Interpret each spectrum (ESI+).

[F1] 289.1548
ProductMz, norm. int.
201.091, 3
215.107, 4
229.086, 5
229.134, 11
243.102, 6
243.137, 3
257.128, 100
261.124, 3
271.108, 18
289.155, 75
Ion formula C16H21N2O3+; adduct and structure open. Retention 5.5 min.

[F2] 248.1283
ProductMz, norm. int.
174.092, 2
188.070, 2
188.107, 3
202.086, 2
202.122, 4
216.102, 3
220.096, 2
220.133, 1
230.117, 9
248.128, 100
Ion formula C14H18NO3+; adduct and structure open. Retention 5.6 min.

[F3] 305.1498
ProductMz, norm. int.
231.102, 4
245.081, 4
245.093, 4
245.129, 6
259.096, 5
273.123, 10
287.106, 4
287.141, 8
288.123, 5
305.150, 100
Peaks explained: 287.141 C16H19N2O3+, 273.123 C15H17N2O3+, 259.096 C15H15O4+, 245.129 C14H17N2O2+, 245.093 C13H13N2O3+, 231.102 C14H15O3+. Likely formula C16H20N2O4 ([M+H]+, ion C16H21N2O4+). Retention 5.6 min.
Structure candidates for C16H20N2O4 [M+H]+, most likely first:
  14% Tomaymycin, CC=C1CC2C(OC)Nc3cc(O)c(OC)cc3C(=O)N2C1
  86% not listed

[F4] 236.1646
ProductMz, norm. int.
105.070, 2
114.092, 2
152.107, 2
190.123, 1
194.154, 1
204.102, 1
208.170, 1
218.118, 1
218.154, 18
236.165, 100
Ion formula C14H22NO2+; adduct and structure open. Retention 5.7 min.

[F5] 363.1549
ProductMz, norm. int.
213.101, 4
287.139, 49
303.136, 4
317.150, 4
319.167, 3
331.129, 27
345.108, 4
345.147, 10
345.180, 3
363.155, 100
Ion formula C18H23N2O6+; adduct and structure open. Retention 5.7 min.

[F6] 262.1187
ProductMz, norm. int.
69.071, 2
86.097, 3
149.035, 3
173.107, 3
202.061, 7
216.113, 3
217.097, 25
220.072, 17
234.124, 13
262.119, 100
Fragments: 220.072 C10H10N3O3+, 217.097 C12H13N2O2+. Imazapyr, C13H15N3O3, [M+H]+, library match (level 2). SMILES CC(C)C1(C)N=C(c2ncccc2C(=O)O)NC1=O. Retention 5.7 min.

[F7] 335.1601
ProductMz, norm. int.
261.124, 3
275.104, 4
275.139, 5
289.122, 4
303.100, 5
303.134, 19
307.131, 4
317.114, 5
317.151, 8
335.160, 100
Main product ions: 317.151 C17H21N2O4+, 303.134 C16H19N2O4+, 275.139 C15H19N2O3+, 275.104 C14H15N2O4+. Ion formula C17H23N2O5+; adduct and structure open. Retention 5.7 min.

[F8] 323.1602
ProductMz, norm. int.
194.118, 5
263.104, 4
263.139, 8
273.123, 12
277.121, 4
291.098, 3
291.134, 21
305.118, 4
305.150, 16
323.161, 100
Best ion formula, uncertain: C16H23N2O5+. Retention 5.8 min.

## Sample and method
Listed for the study as a whole: Synechococcus, environmental samples
Instrument: Orbitrap QExactive HF
Preparation in this study: Solid-phase extracted DOM and algal extracts, reversed-phase LC, Orbitrap Q Exactive HF, positive mode MS2.
Sample metadata: material: mixture of algal extract and marine DOM
Study: DOM Interlab-LCMS 2021 - lab15
Accession: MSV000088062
